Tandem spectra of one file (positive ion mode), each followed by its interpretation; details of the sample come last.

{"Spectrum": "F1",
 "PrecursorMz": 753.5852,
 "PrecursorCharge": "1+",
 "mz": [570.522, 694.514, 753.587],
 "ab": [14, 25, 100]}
Likely formula C41H83N2O6P ([M+Na]+, ion C41H83N2NaO6P+). Estimated probability 0.96. Elutes at 402 s.
Peak assignments: m/z 694.514 C38H74NNaO6P+ loss of C3H9N; m/z 753.587 C41H83N2NaO6P+ precursor

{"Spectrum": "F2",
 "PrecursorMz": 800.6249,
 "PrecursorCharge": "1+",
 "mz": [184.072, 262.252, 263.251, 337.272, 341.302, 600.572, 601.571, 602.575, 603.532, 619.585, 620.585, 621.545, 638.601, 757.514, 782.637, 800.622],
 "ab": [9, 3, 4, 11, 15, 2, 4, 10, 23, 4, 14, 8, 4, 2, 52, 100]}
Head-group and chain ions give monogalactosyldiacylglycerol: MGDG 18:0_18:2, C45H82O10, [M+NH4]+. Double-bond positions are not determined. Elutes at 440 s.
Peak assignments: m/z 262.252 C18H32N+; m/z 337.272 C21H37O3+; m/z 601.571 C44H73+ loss of CH13NO10; m/z 602.575 C44H74+•; m/z 603.532 C39H71O4+ loss of C6H15NO6; m/z 620.585 C44H76O+•; m/z 621.545 C39H73O5+ loss of C6H13NO5; m/z 800.622 C45H86NO10+ precursor

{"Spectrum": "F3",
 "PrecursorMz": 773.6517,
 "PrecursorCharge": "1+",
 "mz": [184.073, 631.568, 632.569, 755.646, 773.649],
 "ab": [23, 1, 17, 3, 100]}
[M+H]+ of SM 39:1;O2, C44H89N2O6P. Estimated probability 0.97. Elutes at 459 s.
Peak assignments: m/z 184.073 C5H15NO4P+; m/z 773.649 C44H90N2O6P+ precursor

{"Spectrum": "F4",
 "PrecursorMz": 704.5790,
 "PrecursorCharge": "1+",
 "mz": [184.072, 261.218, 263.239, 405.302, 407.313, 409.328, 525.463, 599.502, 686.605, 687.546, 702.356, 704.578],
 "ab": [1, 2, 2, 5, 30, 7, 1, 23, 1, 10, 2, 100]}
Composition C43H78NO6+; not identified further. Likely class: Glycerolipids. Estimated probability 0.99. Elutes at 497 s.
Peak assignments: m/z 407.313 C25H43O4+; m/z 409.328 C25H45O4+; m/z 599.502 C39H67O4+ loss of C4H11NO2; m/z 704.578 C43H78NO6+ precursor

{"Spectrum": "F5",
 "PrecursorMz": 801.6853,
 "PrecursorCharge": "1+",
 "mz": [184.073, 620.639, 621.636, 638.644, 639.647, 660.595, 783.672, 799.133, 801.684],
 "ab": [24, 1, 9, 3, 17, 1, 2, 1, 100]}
Level 3: SM 41:1;O2 | C46H93N2O6P | [M+H]+. Elutes at 498 s.
Peak assignments: m/z 184.073 C5H15NO4P+; m/z 638.644 C41H84NO3+ loss of C5H10NO3P; m/z 783.672 C46H92N2O5P+ loss of H2O; m/z 801.684 C46H94N2O6P+ precursor

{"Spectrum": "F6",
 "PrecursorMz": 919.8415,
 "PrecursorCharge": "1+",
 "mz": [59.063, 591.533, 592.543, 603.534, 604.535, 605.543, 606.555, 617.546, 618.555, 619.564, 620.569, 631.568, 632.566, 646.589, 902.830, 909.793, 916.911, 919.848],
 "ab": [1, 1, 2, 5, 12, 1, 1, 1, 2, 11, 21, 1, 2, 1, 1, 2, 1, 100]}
Ion formula probably C57H111N2O6+. This ion alone may not settle the call. Estimated probability 0.64. Elutes at 652 s.
Peak assignments: m/z 603.534 C39H71O4+; m/z 605.543 C34H73N2O6+; m/z 631.568 C41H75O4+; m/z 919.848 C57H111N2O6+ precursor

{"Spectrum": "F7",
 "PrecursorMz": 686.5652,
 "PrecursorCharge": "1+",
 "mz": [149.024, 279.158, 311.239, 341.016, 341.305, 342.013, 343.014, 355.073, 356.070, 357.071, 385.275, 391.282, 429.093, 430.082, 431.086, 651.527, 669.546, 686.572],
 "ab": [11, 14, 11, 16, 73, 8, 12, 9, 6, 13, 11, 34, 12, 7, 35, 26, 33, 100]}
Ion formula probably C43H76NO5+. Elutes at 483 s.
Peak assignments: m/z 149.024 C8H5O3+; m/z 279.158 C16H23O4+; m/z 341.305 C21H41O3+; m/z 385.275 C25H37O3+; m/z 391.282 C24H39O4+; m/z 669.546 C43H73O5+ loss of NH3; m/z 686.572 C43H76NO5+ precursor

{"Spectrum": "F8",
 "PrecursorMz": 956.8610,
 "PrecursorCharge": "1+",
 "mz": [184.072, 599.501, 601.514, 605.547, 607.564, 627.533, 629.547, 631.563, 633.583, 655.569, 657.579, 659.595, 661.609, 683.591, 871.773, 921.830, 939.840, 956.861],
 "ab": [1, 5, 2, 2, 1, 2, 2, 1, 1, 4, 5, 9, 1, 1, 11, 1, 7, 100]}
Composition C61H114NO6+; not identified further. Estimated probability 1.00. Elutes at 658 s.
Peak assignments: m/z 599.501 C39H67O4+; m/z 601.514 C39H69O4+; m/z 605.547 C39H73O4+; m/z 607.564 C39H75O4+; m/z 627.533 C41H71O4+; m/z 629.547 C41H73O4+; m/z 631.563 C41H75O4+; m/z 633.583 C41H77O4+; m/z 657.579 C43H77O4+; m/z 659.595 C43H79O4+; m/z 661.609 C43H81O4+; m/z 871.773 C56H103O6+ loss of C5H11N; m/z 921.830 C61H109O5+ loss of H2O + NH3; m/z 939.840 C61H111O6+ loss of NH3; m/z 956.861 C61H114NO6+ precursor

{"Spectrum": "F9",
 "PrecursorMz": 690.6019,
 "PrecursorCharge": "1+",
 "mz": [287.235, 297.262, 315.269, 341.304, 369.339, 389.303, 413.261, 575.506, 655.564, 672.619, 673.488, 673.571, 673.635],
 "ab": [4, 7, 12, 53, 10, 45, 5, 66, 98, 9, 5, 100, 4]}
Composition C43H80NO5+; not identified further. Estimated probability 1.00. Elutes at 511 s.
Peak assignments: m/z 287.235 C20H31O+; m/z 315.269 C22H35O+; m/z 341.304 C21H41O3+; m/z 389.303 C25H41O3+; m/z 655.564 C43H75O4+ loss of H2O + NH3; m/z 673.571 C43H77O5+ loss of NH3

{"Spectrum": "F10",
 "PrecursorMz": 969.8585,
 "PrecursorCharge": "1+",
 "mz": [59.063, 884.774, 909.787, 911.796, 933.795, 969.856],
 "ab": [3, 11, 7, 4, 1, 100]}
Composition C61H113N2O6+; not identified further. This ion alone may not settle the call. Estimated probability 0.93. Elutes at 645 s.
Peak assignments: m/z 884.774 C56H102NO6+ loss of C5H11N; m/z 909.787 C59H105O6+ loss of C2H8N2; m/z 911.796 C58H105NO6+•; m/z 969.856 C61H113N2O6+ precursor

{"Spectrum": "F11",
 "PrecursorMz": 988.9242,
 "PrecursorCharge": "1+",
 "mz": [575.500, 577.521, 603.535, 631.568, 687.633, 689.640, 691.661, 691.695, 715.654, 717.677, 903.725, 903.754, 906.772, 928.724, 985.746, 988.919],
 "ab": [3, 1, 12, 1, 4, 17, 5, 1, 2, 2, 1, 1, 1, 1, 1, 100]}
Composition C63H122NO6+; not identified further. Estimated probability 1.00. Elutes at 699 s.
Peak assignments: m/z 575.500 C37H67O4+; m/z 603.535 C39H71O4+; m/z 631.568 C41H75O4+; m/z 689.640 C45H85O4+; m/z 691.661 C45H87O4+; m/z 691.695 C46H91O3+; m/z 715.654 C47H87O4+; m/z 717.677 C47H89O4+; m/z 988.919 C63H122NO6+ precursor

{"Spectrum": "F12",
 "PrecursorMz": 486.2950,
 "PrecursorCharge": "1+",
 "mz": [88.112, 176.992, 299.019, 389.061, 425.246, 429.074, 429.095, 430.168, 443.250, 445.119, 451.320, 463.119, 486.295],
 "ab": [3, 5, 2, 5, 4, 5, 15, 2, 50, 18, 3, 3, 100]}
Composition C23H46NNaO6P+; not identified further. Estimated probability 0.95. Elutes at 141 s.
Peak assignments: m/z 88.112 C5H14N+; m/z 176.992 C3H7NaO5P+; m/z 443.250 C21H41NaO6P+ loss of C2H5N; m/z 486.295 C23H46NNaO6P+ precursor

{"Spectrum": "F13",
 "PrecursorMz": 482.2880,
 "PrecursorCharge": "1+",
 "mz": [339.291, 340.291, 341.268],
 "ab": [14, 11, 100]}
Composition C22H45NO8P+; not identified further. Estimated probability 0.99. Elutes at 110 s.
Peak assignments: m/z 339.291 C21H39O3+ loss of CH6NO5P; m/z 341.268 C20H37O4+ loss of C2H8NO4P

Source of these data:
Organism: Mus musculus
Study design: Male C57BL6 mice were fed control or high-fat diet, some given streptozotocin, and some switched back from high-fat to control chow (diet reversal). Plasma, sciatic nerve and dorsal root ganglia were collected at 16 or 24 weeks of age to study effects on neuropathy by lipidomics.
Sample metadata: time: 24 weeks of age; strain: C57BL/6; material: sciatic nerve; treatment: high-fat diet plus streptozotocin
Data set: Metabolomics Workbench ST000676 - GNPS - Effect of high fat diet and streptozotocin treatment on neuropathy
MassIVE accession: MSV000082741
